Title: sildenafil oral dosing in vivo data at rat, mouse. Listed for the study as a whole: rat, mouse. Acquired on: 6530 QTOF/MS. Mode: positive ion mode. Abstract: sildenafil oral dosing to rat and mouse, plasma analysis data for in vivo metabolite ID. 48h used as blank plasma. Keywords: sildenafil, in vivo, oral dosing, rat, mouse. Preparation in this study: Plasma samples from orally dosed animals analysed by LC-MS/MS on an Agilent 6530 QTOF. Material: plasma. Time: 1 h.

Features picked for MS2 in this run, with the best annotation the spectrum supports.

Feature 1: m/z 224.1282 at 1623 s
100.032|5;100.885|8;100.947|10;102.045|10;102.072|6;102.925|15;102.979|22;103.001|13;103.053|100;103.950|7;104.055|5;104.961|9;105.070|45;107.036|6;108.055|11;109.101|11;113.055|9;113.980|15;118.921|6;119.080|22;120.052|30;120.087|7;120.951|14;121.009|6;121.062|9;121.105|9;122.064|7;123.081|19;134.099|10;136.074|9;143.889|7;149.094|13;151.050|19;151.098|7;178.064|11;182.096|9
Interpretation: Composition C12H18NO3+; not identified further.
Peak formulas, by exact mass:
- m/z 178.064 C10H10O3+•
- m/z 109.101 C8H13+
- m/z 105.070 C8H9+
- m/z 103.053 C8H7+

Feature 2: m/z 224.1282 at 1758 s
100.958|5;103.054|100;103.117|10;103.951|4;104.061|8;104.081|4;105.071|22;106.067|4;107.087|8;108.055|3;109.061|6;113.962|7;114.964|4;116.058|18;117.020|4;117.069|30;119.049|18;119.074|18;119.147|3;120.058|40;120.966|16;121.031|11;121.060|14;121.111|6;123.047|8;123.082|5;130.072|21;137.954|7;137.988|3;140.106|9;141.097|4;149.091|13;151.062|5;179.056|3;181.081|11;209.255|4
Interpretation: Composition C12H18NO3+; not identified further.
Peak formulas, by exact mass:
- m/z 120.058 C8H8O+•
- m/z 119.049 C8H7O+
- m/z 107.087 C8H11+
- m/z 105.071 C8H9+
- m/z 103.054 C8H7+

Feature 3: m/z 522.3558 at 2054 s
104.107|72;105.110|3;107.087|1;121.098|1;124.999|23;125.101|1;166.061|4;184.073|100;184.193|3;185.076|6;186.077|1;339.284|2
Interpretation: [M+H]+ of LPC 18:1, C26H52NO7P (rule-based lipid annotation).
Peak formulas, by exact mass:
- m/z 184.073 C5H15NO4P+
- m/z 104.107 C5H14NO+

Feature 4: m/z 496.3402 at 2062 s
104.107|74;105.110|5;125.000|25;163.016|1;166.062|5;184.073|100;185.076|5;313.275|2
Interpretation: Fragments are those of a lysophosphatidylcholine. Mass fits LPC 16:0, C24H50NO7P, as [M+H]+.
Peak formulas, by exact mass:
- m/z 184.073 C5H15NO4P+
- m/z 125.000 C2H6O4P+
- m/z 104.107 C5H14NO+

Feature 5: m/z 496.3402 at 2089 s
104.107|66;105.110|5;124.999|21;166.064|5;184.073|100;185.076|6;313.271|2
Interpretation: Lipid: LPC 16:0 (C24H50NO7P, [M+H]+).
Peak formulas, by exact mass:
- m/z 184.073 C5H15NO4P+
- m/z 166.064 C5H13NO3P+
- m/z 124.999 C2H6O4P+
- m/z 104.107 C5H14NO+

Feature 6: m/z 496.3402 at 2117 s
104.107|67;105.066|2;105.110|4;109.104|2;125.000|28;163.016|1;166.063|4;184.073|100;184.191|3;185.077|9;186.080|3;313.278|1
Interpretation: Level 3: LPC 16:0 | C24H50NO7P | [M+H]+.
Peak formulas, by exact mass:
- m/z 184.073 C5H15NO4P+
- m/z 166.063 C5H13NO3P+
- m/z 125.000 C2H6O4P+
- m/z 104.107 C5H14NO+

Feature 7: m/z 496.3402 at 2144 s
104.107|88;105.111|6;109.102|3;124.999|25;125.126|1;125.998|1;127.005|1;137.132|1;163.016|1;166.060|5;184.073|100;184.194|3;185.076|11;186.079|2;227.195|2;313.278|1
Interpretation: Level 3: LPC 16:0 | C24H50NO7P | [M+H]+.
Peak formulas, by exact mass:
- m/z 184.073 C5H15NO4P+
- m/z 124.999 C2H6O4P+
- m/z 104.107 C5H14NO+

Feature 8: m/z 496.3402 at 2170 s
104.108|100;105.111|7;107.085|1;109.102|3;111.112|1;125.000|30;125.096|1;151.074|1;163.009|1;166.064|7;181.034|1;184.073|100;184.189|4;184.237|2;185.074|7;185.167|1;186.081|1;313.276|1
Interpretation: Lipid: LPC 16:0 (C24H50NO7P, [M+H]+).
Peak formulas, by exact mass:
- m/z 184.073 C5H15NO4P+
- m/z 166.064 C5H13NO3P+
- m/z 125.000 C2H6O4P+
- m/z 104.108 C5H14NO+

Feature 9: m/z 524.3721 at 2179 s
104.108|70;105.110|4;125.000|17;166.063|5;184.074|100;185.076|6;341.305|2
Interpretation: Lipid: LPC 18:0 (C26H54NO7P, [M+H]+). Branching and the place of the chain on the backbone are not determined.
Peak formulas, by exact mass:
- m/z 184.074 C5H15NO4P+
- m/z 166.063 C5H13NO3P+
- m/z 125.000 C2H6O4P+
- m/z 104.108 C5H14NO+

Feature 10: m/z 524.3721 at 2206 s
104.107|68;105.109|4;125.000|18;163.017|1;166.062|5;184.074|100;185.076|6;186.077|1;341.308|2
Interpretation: LPC 18:0, C26H54NO7P, [M+H]+; lysophosphatidylcholine by its class-specific fragments. Branching and the place of the chain on the backbone are not determined.
Peak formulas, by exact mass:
- m/z 184.074 C5H15NO4P+
- m/z 166.062 C5H13NO3P+
- m/z 125.000 C2H6O4P+
- m/z 104.107 C5H14NO+

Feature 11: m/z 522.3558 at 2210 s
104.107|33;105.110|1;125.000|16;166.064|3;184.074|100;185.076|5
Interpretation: Lipid: LPC 18:1 (C26H52NO7P, [M+H]+).
Peak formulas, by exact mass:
- m/z 184.074 C5H15NO4P+
- m/z 125.000 C2H6O4P+
- m/z 104.107 C5H14NO+

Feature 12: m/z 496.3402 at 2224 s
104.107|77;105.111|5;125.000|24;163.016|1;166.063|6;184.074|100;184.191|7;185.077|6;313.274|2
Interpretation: LPC 16:0, C24H50NO7P, [M+H]+; lysophosphatidylcholine by its class-specific fragments.
Peak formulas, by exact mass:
- m/z 184.074 C5H15NO4P+
- m/z 166.063 C5H13NO3P+
- m/z 125.000 C2H6O4P+
- m/z 104.107 C5H14NO+

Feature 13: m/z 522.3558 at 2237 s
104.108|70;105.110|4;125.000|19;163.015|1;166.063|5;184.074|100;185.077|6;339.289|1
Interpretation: Fragments are those of a lysophosphatidylcholine. Mass fits LPC 18:1, C26H52NO7P, as [M+H]+.
Peak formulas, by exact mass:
- m/z 184.074 C5H15NO4P+
- m/z 166.063 C5H13NO3P+
- m/z 125.000 C2H6O4P+
- m/z 104.108 C5H14NO+

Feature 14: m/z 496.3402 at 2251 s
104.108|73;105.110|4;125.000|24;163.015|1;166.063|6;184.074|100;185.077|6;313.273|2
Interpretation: [M+H]+ of LPC 16:0, C24H50NO7P (rule-based lipid annotation).
Peak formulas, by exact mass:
- m/z 184.074 C5H15NO4P+
- m/z 166.063 C5H13NO3P+
- m/z 125.000 C2H6O4P+
- m/z 104.108 C5H14NO+

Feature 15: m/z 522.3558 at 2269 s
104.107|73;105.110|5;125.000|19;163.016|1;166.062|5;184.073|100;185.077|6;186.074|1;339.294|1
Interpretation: Fragments are those of a lysophosphatidylcholine. Mass fits LPC 18:1, C26H52NO7P, as [M+H]+. Double-bond position and branching are not determined.
Peak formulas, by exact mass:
- m/z 184.073 C5H15NO4P+
- m/z 125.000 C2H6O4P+
- m/z 104.107 C5H14NO+

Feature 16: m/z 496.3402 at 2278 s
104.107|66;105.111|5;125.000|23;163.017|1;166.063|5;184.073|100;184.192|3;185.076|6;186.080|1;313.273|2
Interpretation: Lipid: LPC 16:0 (C24H50NO7P, [M+H]+).
Peak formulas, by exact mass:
- m/z 184.073 C5H15NO4P+
- m/z 166.063 C5H13NO3P+
- m/z 125.000 C2H6O4P+
- m/z 104.107 C5H14NO+

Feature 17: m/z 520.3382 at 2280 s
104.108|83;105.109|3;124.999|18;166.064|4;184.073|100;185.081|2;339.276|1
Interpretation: Lipid: LPC 18:2 (C26H50NO7P, [M+H]+).
Peak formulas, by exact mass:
- m/z 184.073 C5H15NO4P+
- m/z 124.999 C2H6O4P+
- m/z 104.108 C5H14NO+

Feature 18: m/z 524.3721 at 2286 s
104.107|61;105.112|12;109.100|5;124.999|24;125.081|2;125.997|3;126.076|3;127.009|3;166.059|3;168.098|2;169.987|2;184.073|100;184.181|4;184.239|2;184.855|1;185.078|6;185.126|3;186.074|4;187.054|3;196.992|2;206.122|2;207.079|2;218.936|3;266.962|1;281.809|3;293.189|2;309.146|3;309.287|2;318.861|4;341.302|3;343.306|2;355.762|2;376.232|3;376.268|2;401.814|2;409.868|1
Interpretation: Level 3: LPC 18:0 | C26H54NO7P | [M+H]+.
Peak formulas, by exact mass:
- m/z 184.073 C5H15NO4P+
- m/z 124.999 C2H6O4P+
- m/z 104.107 C5H14NO+

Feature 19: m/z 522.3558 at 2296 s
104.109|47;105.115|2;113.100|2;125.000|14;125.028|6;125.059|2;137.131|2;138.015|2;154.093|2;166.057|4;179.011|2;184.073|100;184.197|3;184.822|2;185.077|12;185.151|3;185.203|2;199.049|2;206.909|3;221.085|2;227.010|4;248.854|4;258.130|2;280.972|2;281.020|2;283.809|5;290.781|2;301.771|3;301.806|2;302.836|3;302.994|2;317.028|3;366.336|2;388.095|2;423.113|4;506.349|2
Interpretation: [M+H]+ of LPC 18:1, C26H52NO7P (rule-based lipid annotation). Double-bond position and branching are not determined.
Peak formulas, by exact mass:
- m/z 184.073 C5H15NO4P+
- m/z 125.000 C2H6O4P+
